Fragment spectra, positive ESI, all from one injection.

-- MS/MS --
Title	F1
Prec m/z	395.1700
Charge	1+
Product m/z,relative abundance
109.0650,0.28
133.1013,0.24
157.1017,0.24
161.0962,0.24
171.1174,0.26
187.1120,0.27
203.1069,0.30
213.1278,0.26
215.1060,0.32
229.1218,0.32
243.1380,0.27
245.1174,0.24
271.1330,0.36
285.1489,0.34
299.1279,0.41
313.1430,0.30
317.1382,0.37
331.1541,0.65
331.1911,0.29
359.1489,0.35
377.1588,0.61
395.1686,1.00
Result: C20H27O8+; most likely C20H26O8 as [M+H]+. No structure assigned. Eluted at 6.6 min.
Peak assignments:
109.0650 = C7H9O+
133.1013 = C10H13+
157.1017 = C12H13+
161.0962 = C11H13O+
171.1174 = C13H15+
187.1120 = C13H15O+
203.1069 = C13H15O2+
213.1278 = C15H17O+
215.1060 = C14H15O2+
229.1218 = C15H17O2+
243.1380 = C16H19O2+
245.1174 = C15H17O3+
271.1330 = C17H19O3+
285.1489 = C18H21O3+
299.1279 = C18H19O4+
313.1430 = C19H21O4+
317.1382 = C18H21O5+
331.1541 = C19H23O5+
359.1489 = C20H23O6+
377.1588 = C20H25O7+
395.1686 = C20H27O8+ (precursor)

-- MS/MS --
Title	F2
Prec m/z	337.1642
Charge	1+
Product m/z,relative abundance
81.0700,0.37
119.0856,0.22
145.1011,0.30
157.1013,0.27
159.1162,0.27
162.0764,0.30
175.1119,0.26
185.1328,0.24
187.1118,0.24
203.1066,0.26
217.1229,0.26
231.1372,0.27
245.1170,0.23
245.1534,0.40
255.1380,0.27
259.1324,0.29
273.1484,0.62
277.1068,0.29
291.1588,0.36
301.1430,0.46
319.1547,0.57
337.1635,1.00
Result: C18H25O6+; most likely C18H24O6 as [M+H]+. No structure assigned. Eluted at 6.6 min.
Peak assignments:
81.0700 = C6H9+
119.0856 = C9H11+
157.1013 = C12H13+
159.1162 = C12H15+
175.1119 = C12H15O+
185.1328 = C14H17+
187.1118 = C13H15O+
203.1066 = C13H15O2+
217.1229 = C14H17O2+
231.1372 = C15H19O2+
245.1170 = C15H17O3+
245.1534 = C16H21O2+
255.1380 = C17H19O2+
259.1324 = C16H19O3+
273.1484 = C17H21O3+
277.1068 = C15H17O5+
291.1588 = C17H23O4+
301.1430 = C18H21O4+
319.1547 = C18H23O5+
337.1635 = C18H25O6+ (precursor)

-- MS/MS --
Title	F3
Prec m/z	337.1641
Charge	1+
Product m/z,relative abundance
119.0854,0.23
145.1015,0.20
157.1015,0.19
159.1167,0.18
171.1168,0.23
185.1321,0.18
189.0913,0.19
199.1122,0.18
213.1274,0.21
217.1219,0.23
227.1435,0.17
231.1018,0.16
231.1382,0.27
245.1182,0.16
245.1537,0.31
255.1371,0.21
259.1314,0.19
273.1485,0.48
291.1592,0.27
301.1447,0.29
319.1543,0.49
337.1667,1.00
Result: C18H25O6+; most likely C18H24O6 as [M+H]+. No structure assigned. Eluted at 6.4 min.
Peak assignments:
119.0854 = C9H11+
157.1015 = C12H13+
159.1167 = C12H15+
171.1168 = C13H15+
185.1321 = C14H17+
189.0913 = C12H13O2+
199.1122 = C14H15O+
213.1274 = C15H17O+
217.1219 = C14H17O2+
227.1435 = C16H19O+
231.1018 = C14H15O3+
231.1382 = C15H19O2+
245.1182 = C15H17O3+
245.1537 = C16H21O2+
255.1371 = C17H19O2+
273.1485 = C17H21O3+
291.1592 = C17H23O4+
301.1447 = C18H21O4+
319.1543 = C18H23O5+
337.1667 = C18H25O6+ (precursor)

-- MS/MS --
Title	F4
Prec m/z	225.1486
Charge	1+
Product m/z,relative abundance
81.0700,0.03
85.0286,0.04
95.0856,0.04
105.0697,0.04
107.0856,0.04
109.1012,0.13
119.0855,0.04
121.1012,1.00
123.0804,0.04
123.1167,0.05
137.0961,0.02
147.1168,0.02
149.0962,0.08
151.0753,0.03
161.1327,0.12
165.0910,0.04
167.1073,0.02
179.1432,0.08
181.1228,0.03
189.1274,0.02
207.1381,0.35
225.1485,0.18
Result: C13H21O3+; most likely C13H20O3 as [M+H]+. No structure assigned. Eluted at 6.6 min.
Peak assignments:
95.0856 = C7H11+
107.0856 = C8H11+
109.1012 = C8H13+
119.0855 = C9H11+
121.1012 = C9H13+
123.0804 = C8H11O+
123.1167 = C9H15+
149.0962 = C10H13O+
161.1327 = C12H17+
165.0910 = C10H13O2+
179.1432 = C12H19O+
207.1381 = C13H19O2+
225.1485 = C13H21O3+ (precursor)

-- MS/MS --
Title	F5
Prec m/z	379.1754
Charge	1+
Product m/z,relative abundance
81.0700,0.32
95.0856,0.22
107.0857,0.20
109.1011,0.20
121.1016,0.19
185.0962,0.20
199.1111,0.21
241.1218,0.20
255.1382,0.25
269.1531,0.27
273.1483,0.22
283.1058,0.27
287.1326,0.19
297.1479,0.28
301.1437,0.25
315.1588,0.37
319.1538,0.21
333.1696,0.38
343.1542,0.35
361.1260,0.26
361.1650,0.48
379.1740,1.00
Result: C20H27O7+; most likely C20H26O7 as [M+H]+. No structure assigned. Eluted at 6.4 min.
Peak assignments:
81.0700 = C6H9+
95.0856 = C7H11+
107.0857 = C8H11+
109.1011 = C8H13+
121.1016 = C9H13+
185.0962 = C13H13O+
199.1111 = C14H15O+
241.1218 = C16H17O2+
255.1382 = C17H19O2+
269.1531 = C18H21O2+
273.1483 = C17H21O3+
297.1479 = C19H21O3+
301.1437 = C18H21O4+
315.1588 = C19H23O4+
319.1538 = C18H23O5+
333.1696 = C19H25O5+
343.1542 = C20H23O5+
361.1650 = C20H25O6+
379.1740 = C20H27O7+ (precursor)

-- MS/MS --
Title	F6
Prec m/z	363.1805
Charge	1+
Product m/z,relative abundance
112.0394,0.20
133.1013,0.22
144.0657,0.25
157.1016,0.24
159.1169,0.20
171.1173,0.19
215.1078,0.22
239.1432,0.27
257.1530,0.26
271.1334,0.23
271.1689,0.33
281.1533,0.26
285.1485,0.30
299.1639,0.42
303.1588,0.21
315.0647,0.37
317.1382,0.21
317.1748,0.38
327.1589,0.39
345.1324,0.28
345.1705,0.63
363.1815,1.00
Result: Composition C20H27O6+; not identified further. Eluted at 6.5 min.
Peak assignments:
133.1013 = C10H13+
157.1016 = C12H13+
159.1169 = C12H15+
171.1173 = C13H15+
239.1432 = C17H19O+
257.1530 = C17H21O2+
271.1334 = C17H19O3+
271.1689 = C18H23O2+
281.1533 = C19H21O2+
285.1485 = C18H21O3+
299.1639 = C19H23O3+
303.1588 = C18H23O4+
317.1382 = C18H21O5+
317.1748 = C19H25O4+
327.1589 = C20H23O4+
345.1705 = C20H25O5+
363.1815 = C20H27O6+ (precursor)

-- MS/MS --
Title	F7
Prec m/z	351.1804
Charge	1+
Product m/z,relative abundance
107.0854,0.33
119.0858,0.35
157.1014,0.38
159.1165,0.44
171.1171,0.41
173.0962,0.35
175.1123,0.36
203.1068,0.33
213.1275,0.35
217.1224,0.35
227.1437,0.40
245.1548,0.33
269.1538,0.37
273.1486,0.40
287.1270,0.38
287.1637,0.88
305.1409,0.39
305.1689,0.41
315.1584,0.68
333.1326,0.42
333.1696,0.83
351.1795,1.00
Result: C19H27O6+; most likely C19H26O6 as [M+H]+. No structure assigned. Eluted at 6.5 min.
Peak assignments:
107.0854 = C8H11+
119.0858 = C9H11+
157.1014 = C12H13+
159.1165 = C12H15+
171.1171 = C13H15+
173.0962 = C12H13O+
175.1123 = C12H15O+
203.1068 = C13H15O2+
213.1275 = C15H17O+
217.1224 = C14H17O2+
227.1437 = C16H19O+
269.1538 = C18H21O2+
273.1486 = C17H21O3+
287.1270 = C17H19O4+
287.1637 = C18H23O3+
315.1584 = C19H23O4+
333.1696 = C19H25O5+
351.1795 = C19H27O6+ (precursor)

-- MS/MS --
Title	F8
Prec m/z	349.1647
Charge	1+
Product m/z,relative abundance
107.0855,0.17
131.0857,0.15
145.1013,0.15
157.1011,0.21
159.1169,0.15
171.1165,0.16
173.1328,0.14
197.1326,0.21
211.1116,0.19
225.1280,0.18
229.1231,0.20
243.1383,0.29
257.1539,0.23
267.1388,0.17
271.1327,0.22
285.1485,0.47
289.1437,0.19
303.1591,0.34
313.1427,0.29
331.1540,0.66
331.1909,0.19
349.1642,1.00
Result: Composition C19H25O6+; not identified further. Eluted at 6.4 min.
Peak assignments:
107.0855 = C8H11+
131.0857 = C10H11+
157.1011 = C12H13+
159.1169 = C12H15+
171.1165 = C13H15+
173.1328 = C13H17+
197.1326 = C15H17+
211.1116 = C15H15O+
225.1280 = C16H17O+
229.1231 = C15H17O2+
243.1383 = C16H19O2+
257.1539 = C17H21O2+
267.1388 = C18H19O2+
271.1327 = C17H19O3+
285.1485 = C18H21O3+
289.1437 = C17H21O4+
303.1591 = C18H23O4+
313.1427 = C19H21O4+
331.1540 = C19H23O5+
349.1642 = C19H25O6+ (precursor)

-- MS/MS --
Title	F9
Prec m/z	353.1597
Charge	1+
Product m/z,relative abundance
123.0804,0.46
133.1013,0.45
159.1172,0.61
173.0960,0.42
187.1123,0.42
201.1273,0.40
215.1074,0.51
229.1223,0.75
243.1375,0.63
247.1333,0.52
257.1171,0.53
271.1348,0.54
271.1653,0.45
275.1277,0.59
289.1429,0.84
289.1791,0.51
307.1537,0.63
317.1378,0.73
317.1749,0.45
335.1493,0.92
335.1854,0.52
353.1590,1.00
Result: C18H25O7+; most likely C18H24O7 as [M+H]+. No structure assigned. Eluted at 6.4 min.
Peak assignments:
123.0804 = C8H11O+
133.1013 = C10H13+
159.1172 = C12H15+
173.0960 = C12H13O+
187.1123 = C13H15O+
201.1273 = C14H17O+
215.1074 = C14H15O2+
229.1223 = C15H17O2+
243.1375 = C16H19O2+
247.1333 = C15H19O3+
257.1171 = C16H17O3+
275.1277 = C16H19O4+
289.1429 = C17H21O4+
307.1537 = C17H23O5+
317.1378 = C18H21O5+
335.1493 = C18H23O6+
353.1590 = C18H25O7+ (precursor)

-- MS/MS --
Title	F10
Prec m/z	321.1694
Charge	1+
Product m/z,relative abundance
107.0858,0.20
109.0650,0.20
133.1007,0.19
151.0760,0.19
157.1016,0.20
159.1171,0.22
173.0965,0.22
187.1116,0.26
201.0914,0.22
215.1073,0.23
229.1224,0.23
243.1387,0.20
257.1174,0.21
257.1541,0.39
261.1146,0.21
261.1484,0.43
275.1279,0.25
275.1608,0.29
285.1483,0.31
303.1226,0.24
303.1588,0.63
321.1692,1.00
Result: C18H25O5+; most likely C18H24O5 as [M+H]+. No structure assigned. Eluted at 6.4 min.
Peak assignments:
107.0858 = C8H11+
109.0650 = C7H9O+
133.1007 = C10H13+
151.0760 = C9H11O2+
157.1016 = C12H13+
159.1171 = C12H15+
173.0965 = C12H13O+
187.1116 = C13H15O+
201.0914 = C13H13O2+
215.1073 = C14H15O2+
229.1224 = C15H17O2+
243.1387 = C16H19O2+
257.1174 = C16H17O3+
257.1541 = C17H21O2+
261.1484 = C16H21O3+
275.1279 = C16H19O4+
285.1483 = C18H21O3+
303.1588 = C18H23O4+
321.1692 = C18H25O5+ (precursor)

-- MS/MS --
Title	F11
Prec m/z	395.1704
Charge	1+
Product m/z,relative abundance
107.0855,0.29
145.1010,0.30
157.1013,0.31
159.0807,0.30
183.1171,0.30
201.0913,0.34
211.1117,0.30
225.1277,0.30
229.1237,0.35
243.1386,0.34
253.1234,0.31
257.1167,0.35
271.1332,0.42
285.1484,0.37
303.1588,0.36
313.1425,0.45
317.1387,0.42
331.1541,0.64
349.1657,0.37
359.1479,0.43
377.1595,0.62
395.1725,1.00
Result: C20H27O8+; most likely C20H26O8 as [M+H]+. No structure assigned. Eluted at 6.4 min.
Peak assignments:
107.0855 = C8H11+
157.1013 = C12H13+
159.0807 = C11H11O+
183.1171 = C14H15+
201.0913 = C13H13O2+
211.1117 = C15H15O+
225.1277 = C16H17O+
243.1386 = C16H19O2+
253.1234 = C17H17O2+
257.1167 = C16H17O3+
271.1332 = C17H19O3+
285.1484 = C18H21O3+
303.1588 = C18H23O4+
313.1425 = C19H21O4+
317.1387 = C18H21O5+
331.1541 = C19H23O5+
349.1657 = C19H25O6+
359.1479 = C20H23O6+
377.1595 = C20H25O7+
395.1725 = C20H27O8+ (precursor)

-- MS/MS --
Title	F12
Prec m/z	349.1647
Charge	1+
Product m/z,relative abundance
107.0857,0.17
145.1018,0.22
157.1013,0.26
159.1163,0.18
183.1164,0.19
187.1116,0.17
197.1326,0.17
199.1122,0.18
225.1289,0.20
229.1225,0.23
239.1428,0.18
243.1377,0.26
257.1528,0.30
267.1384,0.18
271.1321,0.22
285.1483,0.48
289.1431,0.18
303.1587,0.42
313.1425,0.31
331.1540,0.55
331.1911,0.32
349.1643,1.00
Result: Composition C19H25O6+; not identified further. Eluted at 6.5 min.
Peak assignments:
107.0857 = C8H11+
157.1013 = C12H13+
159.1163 = C12H15+
183.1164 = C14H15+
187.1116 = C13H15O+
197.1326 = C15H17+
199.1122 = C14H15O+
229.1225 = C15H17O2+
239.1428 = C17H19O+
243.1377 = C16H19O2+
257.1528 = C17H21O2+
267.1384 = C18H19O2+
271.1321 = C17H19O3+
285.1483 = C18H21O3+
289.1431 = C17H21O4+
303.1587 = C18H23O4+
313.1425 = C19H21O4+
331.1540 = C19H23O5+
349.1643 = C19H25O6+ (precursor)

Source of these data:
Source given for the study: environmental samples
Mass spectrometer: Q Exactive
Study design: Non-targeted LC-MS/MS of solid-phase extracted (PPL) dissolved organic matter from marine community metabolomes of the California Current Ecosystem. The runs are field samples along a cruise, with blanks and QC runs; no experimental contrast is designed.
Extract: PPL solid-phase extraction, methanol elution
Latitude and longitude as deposited: 34.85 N, 121.55 W
Method: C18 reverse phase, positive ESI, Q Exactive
Material: seawater dissolved organic matter
Title: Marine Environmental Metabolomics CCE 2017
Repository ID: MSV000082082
